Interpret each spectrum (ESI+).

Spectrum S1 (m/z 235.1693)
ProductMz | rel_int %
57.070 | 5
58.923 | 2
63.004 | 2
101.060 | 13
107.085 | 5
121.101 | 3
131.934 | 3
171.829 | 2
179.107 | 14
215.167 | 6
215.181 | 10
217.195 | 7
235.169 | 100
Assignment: Composition C15H23O2+; not identified further. RT = 21.6 min.
Peak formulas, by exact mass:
235.169 = precursor
179.107 = C11H15O2+
121.101 = C9H13+
107.085 = C8H11+
101.060 = C5H9O2+
57.070 = C4H9+
Structure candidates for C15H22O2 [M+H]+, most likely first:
13% 3,5-Di-tert-butylsalicylaldehyde, CC(C)(C)c1cc(C=O)c(O)c(C(C)(C)C)c1
12% 3,5-Ditert-butyl-4-hydroxybenzaldehyde, CC(C)(C)c1cc(C=O)cc(C(C)(C)C)c1O
75% not listed

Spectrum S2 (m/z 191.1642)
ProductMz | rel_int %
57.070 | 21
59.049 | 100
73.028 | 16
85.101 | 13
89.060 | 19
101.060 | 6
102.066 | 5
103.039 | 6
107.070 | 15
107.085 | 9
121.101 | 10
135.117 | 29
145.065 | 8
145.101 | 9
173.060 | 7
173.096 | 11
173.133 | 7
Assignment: Ion C10H23O3+, likely [M+H]+ of C10H22O3; structure open. RT = 21.1 min.
Peak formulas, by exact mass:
121.101 = C9H13+
107.085 = C8H11+
107.070 = C4H11O3+
101.060 = C5H9O2+
89.060 = C4H9O2+
85.101 = C6H13+
73.028 = C3H5O2+
59.049 = C3H7O+
57.070 = C4H9+

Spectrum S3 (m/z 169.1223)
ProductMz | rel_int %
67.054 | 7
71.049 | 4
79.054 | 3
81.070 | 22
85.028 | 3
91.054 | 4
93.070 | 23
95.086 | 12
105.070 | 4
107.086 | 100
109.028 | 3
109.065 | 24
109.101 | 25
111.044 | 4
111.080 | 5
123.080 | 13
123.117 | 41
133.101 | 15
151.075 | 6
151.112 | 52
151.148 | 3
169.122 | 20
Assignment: Ion C10H17O2+, likely [M+H]+ of C10H16O2; structure open. RT = 21.7 min.
Peak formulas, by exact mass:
169.122 = precursor
151.112 = C10H15O+
133.101 = C10H13+
123.117 = C9H15+
123.080 = C8H11O+
111.080 = C7H11O+
109.101 = C8H13+
109.065 = C7H9O+
107.086 = C8H11+
105.070 = C8H9+
95.086 = C7H11+
93.070 = C7H9+
91.054 = C7H7+
81.070 = C6H9+
71.049 = C4H7O+
67.054 = C5H7+

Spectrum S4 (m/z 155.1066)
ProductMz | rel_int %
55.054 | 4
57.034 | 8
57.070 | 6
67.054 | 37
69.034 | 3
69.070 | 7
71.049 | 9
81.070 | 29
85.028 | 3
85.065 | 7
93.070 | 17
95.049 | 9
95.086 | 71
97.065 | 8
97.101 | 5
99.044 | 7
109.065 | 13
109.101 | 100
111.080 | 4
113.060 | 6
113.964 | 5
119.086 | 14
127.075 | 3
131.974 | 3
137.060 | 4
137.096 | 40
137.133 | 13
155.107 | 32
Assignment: Ion C9H15O2+, likely [M+H]+ of C9H14O2; structure open. RT = 21.4 min.
Peak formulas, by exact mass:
155.107 = precursor
137.096 = C9H13O+
119.086 = C9H11+
113.060 = C6H9O2+
111.080 = C7H11O+
109.101 = C8H13+
109.065 = C7H9O+
99.044 = C5H7O2+
97.101 = C7H13+
97.065 = C6H9O+
95.086 = C7H11+
95.049 = C6H7O+
93.070 = C7H9+
85.065 = C5H9O+
81.070 = C6H9+
71.049 = C4H7O+
69.070 = C5H9+
67.054 = C5H7+
57.070 = C4H9+
57.034 = C3H5O+
55.054 = C4H7+
Structure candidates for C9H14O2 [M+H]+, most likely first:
18% 5-pent-1-enyloxolan-2-one, CCCC=CC1CCC(=O)O1
82% not listed

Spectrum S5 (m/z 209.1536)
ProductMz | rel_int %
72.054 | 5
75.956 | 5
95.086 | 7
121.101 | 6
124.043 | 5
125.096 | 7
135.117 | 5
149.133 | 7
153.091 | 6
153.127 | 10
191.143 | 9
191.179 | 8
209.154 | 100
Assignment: Composition C13H21O2+; not identified further. RT = 21.1 min.
Peak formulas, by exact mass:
209.154 = precursor
191.143 = C13H19O+
153.127 = C10H17O+
153.091 = C9H13O2+
149.133 = C11H17+
135.117 = C10H15+
125.096 = C8H13O+
121.101 = C9H13+
95.086 = C7H11+

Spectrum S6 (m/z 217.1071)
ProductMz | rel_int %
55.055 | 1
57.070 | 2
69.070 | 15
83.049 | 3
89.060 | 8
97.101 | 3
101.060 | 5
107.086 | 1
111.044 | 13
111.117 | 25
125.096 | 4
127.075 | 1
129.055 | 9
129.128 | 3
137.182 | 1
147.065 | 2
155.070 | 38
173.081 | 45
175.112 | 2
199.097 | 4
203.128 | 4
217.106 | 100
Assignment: Tentative composition C10H17O5+. RT = 21.1 min.
Peak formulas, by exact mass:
217.106 = precursor
199.097 = C10H15O4+
173.081 = C8H13O4+
155.070 = C8H11O3+
147.065 = C6H11O4+
129.128 = C8H17O+
129.055 = C6H9O3+
125.096 = C8H13O+
111.117 = C8H15+
111.044 = C6H7O2+
101.060 = C5H9O2+
97.101 = C7H13+
89.060 = C4H9O2+
83.049 = C5H7O+
69.070 = C5H9+
57.070 = C4H9+

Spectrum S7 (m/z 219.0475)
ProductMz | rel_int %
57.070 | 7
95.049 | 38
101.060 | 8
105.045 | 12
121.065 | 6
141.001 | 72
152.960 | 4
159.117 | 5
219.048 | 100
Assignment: Composition C12H11O2S+; not identified further. RT = 21.8 min.
Peak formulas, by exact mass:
219.048 = precursor
141.001 = C6H5O2S+
121.065 = C8H9O+
95.049 = C6H7O+

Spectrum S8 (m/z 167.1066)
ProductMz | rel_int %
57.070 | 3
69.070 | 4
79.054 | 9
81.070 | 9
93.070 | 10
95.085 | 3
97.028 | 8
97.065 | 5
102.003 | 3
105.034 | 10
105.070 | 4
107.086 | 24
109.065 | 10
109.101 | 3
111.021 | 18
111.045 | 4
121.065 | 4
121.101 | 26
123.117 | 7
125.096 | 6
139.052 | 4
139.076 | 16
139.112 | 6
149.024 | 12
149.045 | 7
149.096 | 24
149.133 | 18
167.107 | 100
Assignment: Composition C10H15O2+; not identified further. RT = 21.4 min.
Peak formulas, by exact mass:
167.107 = precursor
149.096 = C10H13O+
139.112 = C9H15O+
139.076 = C8H11O2+
125.096 = C8H13O+
123.117 = C9H15+
121.101 = C9H13+
121.065 = C8H9O+
111.045 = C6H7O2+
109.101 = C8H13+
109.065 = C7H9O+
107.086 = C8H11+
105.070 = C8H9+
105.034 = C7H5O+
97.065 = C6H9O+
97.028 = C5H5O2+
95.085 = C7H11+
93.070 = C7H9+
81.070 = C6H9+
79.054 = C6H7+
69.070 = C5H9+
57.070 = C4H9+

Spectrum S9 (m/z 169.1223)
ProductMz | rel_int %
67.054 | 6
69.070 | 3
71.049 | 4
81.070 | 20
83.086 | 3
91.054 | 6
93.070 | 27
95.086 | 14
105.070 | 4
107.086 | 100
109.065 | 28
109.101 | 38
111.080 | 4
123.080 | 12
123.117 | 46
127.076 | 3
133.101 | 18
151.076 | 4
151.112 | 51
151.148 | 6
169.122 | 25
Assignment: Composition C10H17O2+; not identified further. RT = 21.4 min.
Peak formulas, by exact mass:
169.122 = precursor
151.112 = C10H15O+
133.101 = C10H13+
123.117 = C9H15+
123.080 = C8H11O+
109.101 = C8H13+
109.065 = C7H9O+
107.086 = C8H11+
105.070 = C8H9+
95.086 = C7H11+
93.070 = C7H9+
91.054 = C7H7+
81.070 = C6H9+
67.054 = C5H7+

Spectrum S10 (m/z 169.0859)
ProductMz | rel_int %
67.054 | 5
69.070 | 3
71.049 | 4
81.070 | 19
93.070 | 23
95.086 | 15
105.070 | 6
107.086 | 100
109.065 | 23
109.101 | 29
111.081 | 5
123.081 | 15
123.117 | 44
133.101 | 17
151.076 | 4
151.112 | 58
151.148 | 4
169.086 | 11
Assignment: Ion C9H13O3+, likely [M+H]+ of C9H12O3; structure open. RT = 21.6 min.
Peak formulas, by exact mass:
169.086 = precursor
151.076 = C9H11O2+
123.081 = C8H11O+
111.081 = C7H11O+
109.065 = C7H9O+
107.086 = C8H11+
105.070 = C8H9+
95.086 = C7H11+
93.070 = C7H9+
81.070 = C6H9+
67.054 = C5H7+

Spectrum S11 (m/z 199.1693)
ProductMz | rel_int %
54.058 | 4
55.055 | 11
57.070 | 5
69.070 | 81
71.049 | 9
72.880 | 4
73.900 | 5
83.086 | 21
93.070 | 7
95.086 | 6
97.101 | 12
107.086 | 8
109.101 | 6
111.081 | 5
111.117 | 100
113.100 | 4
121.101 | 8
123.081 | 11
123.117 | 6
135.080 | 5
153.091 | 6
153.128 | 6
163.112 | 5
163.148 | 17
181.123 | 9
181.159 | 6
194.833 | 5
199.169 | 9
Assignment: Composition C12H23O2+; not identified further. RT = 21.7 min.
Peak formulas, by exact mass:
199.169 = precursor
181.159 = C12H21O+
163.148 = C12H19+
153.128 = C10H17O+
123.117 = C9H15+
121.101 = C9H13+
111.117 = C8H15+
111.081 = C7H11O+
109.101 = C8H13+
107.086 = C8H11+
97.101 = C7H13+
95.086 = C7H11+
93.070 = C7H9+
83.086 = C6H11+
71.049 = C4H7O+
69.070 = C5H9+
57.070 = C4H9+
55.055 = C4H7+

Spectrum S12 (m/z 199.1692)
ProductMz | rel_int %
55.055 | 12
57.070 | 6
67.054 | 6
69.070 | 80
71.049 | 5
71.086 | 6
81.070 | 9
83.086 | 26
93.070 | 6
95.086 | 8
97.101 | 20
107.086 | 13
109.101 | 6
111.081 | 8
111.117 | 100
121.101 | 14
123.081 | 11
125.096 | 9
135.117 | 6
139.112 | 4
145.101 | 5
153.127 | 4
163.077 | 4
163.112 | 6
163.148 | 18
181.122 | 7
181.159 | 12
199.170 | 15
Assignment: Ion C12H23O2+, likely [M+H]+ of C12H22O2; structure open. RT = 21.3 min.
Peak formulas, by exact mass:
199.170 = precursor
181.159 = C12H21O+
163.148 = C12H19+
153.127 = C10H17O+
139.112 = C9H15O+
135.117 = C10H15+
125.096 = C8H13O+
121.101 = C9H13+
111.117 = C8H15+
111.081 = C7H11O+
109.101 = C8H13+
107.086 = C8H11+
97.101 = C7H13+
95.086 = C7H11+
93.070 = C7H9+
83.086 = C6H11+
81.070 = C6H9+
71.086 = C5H11+
71.049 = C4H7O+
69.070 = C5H9+
67.054 = C5H7+
57.070 = C4H9+
55.055 = C4H7+

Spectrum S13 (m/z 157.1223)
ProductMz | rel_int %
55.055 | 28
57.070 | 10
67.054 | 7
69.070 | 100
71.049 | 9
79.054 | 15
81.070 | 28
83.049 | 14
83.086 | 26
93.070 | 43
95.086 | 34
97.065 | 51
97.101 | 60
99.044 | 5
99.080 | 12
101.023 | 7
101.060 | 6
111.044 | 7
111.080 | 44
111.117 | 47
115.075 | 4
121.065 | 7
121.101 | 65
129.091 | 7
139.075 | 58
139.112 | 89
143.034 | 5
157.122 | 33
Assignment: Ion C9H17O2+, likely [M+H]+ of C9H16O2; structure open. RT = 21.5 min.
Peak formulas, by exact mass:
157.122 = precursor
139.112 = C9H15O+
129.091 = C7H13O2+
121.101 = C9H13+
115.075 = C6H11O2+
111.117 = C8H15+
111.080 = C7H11O+
101.060 = C5H9O2+
99.080 = C6H11O+
99.044 = C5H7O2+
97.101 = C7H13+
97.065 = C6H9O+
95.086 = C7H11+
93.070 = C7H9+
83.086 = C6H11+
83.049 = C5H7O+
81.070 = C6H9+
79.054 = C6H7+
71.049 = C4H7O+
69.070 = C5H9+
67.054 = C5H7+
57.070 = C4H9+
55.055 = C4H7+
Structure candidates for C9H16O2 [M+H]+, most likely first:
10% Delta-nonalactone, CCCCC1CCCC(=O)O1
8% Allyl hexanoate, C=CCOC(=O)CCCCC
6% Hept-trans-2-en-1-yl acetate, CCCCC=CCOC(C)=O
6% 8-ethyloxocan-2-one, CCC1CCCCCC(=O)O1
5% -Nonanolactone, CCCCCC1CCC(=O)O1
65% not listed

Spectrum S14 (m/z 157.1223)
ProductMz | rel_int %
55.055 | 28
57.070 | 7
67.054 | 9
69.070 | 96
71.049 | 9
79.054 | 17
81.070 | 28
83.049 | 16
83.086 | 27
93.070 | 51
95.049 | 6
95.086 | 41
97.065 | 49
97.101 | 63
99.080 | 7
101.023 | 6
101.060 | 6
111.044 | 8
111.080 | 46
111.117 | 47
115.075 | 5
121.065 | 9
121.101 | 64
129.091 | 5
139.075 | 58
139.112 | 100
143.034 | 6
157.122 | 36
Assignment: Ion C9H17O2+, likely [M+H]+ of C9H16O2; structure open. RT = 21.8 min.
Peak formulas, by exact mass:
157.122 = precursor
139.112 = C9H15O+
129.091 = C7H13O2+
121.101 = C9H13+
115.075 = C6H11O2+
111.117 = C8H15+
111.080 = C7H11O+
101.060 = C5H9O2+
99.080 = C6H11O+
97.101 = C7H13+
97.065 = C6H9O+
95.086 = C7H11+
95.049 = C6H7O+
93.070 = C7H9+
83.086 = C6H11+
83.049 = C5H7O+
81.070 = C6H9+
79.054 = C6H7+
71.049 = C4H7O+
69.070 = C5H9+
67.054 = C5H7+
57.070 = C4H9+
55.055 = C4H7+
Structure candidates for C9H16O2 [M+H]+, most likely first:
10% Delta-nonalactone, CCCCC1CCCC(=O)O1
8% Allyl hexanoate, C=CCOC(=O)CCCCC
6% Hept-trans-2-en-1-yl acetate, CCCCC=CCOC(C)=O
6% 8-ethyloxocan-2-one, CCC1CCCCCC(=O)O1
5% -Nonanolactone, CCCCCC1CCC(=O)O1
65% not listed

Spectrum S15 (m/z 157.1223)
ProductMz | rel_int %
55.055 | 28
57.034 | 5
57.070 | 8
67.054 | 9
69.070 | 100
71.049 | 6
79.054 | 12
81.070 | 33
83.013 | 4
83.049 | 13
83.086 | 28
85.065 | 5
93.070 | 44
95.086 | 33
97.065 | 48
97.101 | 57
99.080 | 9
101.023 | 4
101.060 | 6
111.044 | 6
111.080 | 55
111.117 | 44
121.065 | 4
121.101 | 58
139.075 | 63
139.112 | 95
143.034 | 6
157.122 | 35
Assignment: Ion C9H17O2+, likely [M+H]+ of C9H16O2; structure open. RT = 21.1 min.
Peak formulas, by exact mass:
157.122 = precursor
139.112 = C9H15O+
121.101 = C9H13+
111.117 = C8H15+
111.080 = C7H11O+
101.060 = C5H9O2+
99.080 = C6H11O+
97.101 = C7H13+
97.065 = C6H9O+
95.086 = C7H11+
93.070 = C7H9+
85.065 = C5H9O+
83.086 = C6H11+
83.049 = C5H7O+
81.070 = C6H9+
79.054 = C6H7+
71.049 = C4H7O+
69.070 = C5H9+
67.054 = C5H7+
57.070 = C4H9+
57.034 = C3H5O+
55.055 = C4H7+
Structure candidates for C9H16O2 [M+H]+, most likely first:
3% Hept-trans-2-en-1-yl acetate, CCCCC=CCOC(C)=O
3% hex-2-en-1-yl propanoate, CCCC=CCOC(=O)CC
3% Delta-nonalactone, CCCCC1CCCC(=O)O1
3% Allyl hexanoate, C=CCOC(=O)CCCCC
88% not listed

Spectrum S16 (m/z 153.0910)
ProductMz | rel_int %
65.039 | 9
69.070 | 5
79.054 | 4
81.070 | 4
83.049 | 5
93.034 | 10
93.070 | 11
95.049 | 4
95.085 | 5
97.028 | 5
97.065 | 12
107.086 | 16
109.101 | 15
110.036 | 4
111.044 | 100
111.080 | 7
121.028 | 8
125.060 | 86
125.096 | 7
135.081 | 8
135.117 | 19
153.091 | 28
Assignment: Composition C9H13O2+; not identified further. RT = 21.5 min.
Peak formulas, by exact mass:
153.091 = precursor
135.081 = C9H11O+
125.096 = C8H13O+
125.060 = C7H9O2+
111.080 = C7H11O+
111.044 = C6H7O2+
109.101 = C8H13+
107.086 = C8H11+
97.065 = C6H9O+
97.028 = C5H5O2+
95.085 = C7H11+
95.049 = C6H7O+
93.070 = C7H9+
93.034 = C6H5O+
83.049 = C5H7O+
69.070 = C5H9+
65.039 = C5H5+

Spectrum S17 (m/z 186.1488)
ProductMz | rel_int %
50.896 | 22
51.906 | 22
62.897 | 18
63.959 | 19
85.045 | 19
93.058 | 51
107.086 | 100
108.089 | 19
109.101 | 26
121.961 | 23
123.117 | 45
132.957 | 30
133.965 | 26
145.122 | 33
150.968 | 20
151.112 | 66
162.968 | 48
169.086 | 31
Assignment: Composition C10H20NO2+; not identified further. RT = 21.5 min.
Peak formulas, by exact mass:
151.112 = C10H15O+
145.122 = C8H17O2+
123.117 = C9H15+
109.101 = C8H13+
107.086 = C8H11+

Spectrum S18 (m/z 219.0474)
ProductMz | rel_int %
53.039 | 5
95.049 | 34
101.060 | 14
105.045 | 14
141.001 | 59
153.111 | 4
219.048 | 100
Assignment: Composition C12H11O2S+; not identified further. RT = 21.4 min.
Peak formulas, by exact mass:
219.048 = precursor
141.001 = C6H5O2S+
95.049 = C6H7O+
53.039 = C4H5+

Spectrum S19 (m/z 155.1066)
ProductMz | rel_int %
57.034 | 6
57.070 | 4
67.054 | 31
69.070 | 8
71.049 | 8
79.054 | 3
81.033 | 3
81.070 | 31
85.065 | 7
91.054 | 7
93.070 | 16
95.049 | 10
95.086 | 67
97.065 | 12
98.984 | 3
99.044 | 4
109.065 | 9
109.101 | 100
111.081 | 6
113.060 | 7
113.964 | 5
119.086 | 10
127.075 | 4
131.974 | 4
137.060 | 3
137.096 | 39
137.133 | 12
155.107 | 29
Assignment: Ion C9H15O2+, likely [M+H]+ of C9H14O2; structure open. RT = 21.8 min.
Peak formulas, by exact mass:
155.107 = precursor
137.096 = C9H13O+
119.086 = C9H11+
113.060 = C6H9O2+
111.081 = C7H11O+
109.101 = C8H13+
109.065 = C7H9O+
99.044 = C5H7O2+
97.065 = C6H9O+
95.086 = C7H11+
95.049 = C6H7O+
93.070 = C7H9+
91.054 = C7H7+
85.065 = C5H9O+
81.070 = C6H9+
71.049 = C4H7O+
69.070 = C5H9+
67.054 = C5H7+
57.070 = C4H9+
57.034 = C3H5O+
Structure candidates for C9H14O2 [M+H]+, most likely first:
18% 5-pent-1-enyloxolan-2-one, CCCC=CC1CCC(=O)O1
82% not listed

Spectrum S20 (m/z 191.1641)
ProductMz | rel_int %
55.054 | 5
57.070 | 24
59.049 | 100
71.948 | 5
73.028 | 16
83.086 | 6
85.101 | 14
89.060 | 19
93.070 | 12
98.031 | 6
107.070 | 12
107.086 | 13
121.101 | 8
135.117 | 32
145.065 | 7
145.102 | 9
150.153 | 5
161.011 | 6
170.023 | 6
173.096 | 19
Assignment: Ion C10H23O3+, likely [M+H]+ of C10H22O3; structure open. RT = 21.5 min.
Peak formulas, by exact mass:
121.101 = C9H13+
107.086 = C8H11+
107.070 = C4H11O3+
93.070 = C7H9+
89.060 = C4H9O2+
85.101 = C6H13+
83.086 = C6H11+
73.028 = C3H5O2+
59.049 = C3H7O+
57.070 = C4H9+
55.054 = C4H7+

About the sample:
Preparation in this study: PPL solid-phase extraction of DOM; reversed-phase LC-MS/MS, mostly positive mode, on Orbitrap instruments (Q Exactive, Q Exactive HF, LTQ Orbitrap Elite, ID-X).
Run type: pooled QC
Method: laboratory 24
Title: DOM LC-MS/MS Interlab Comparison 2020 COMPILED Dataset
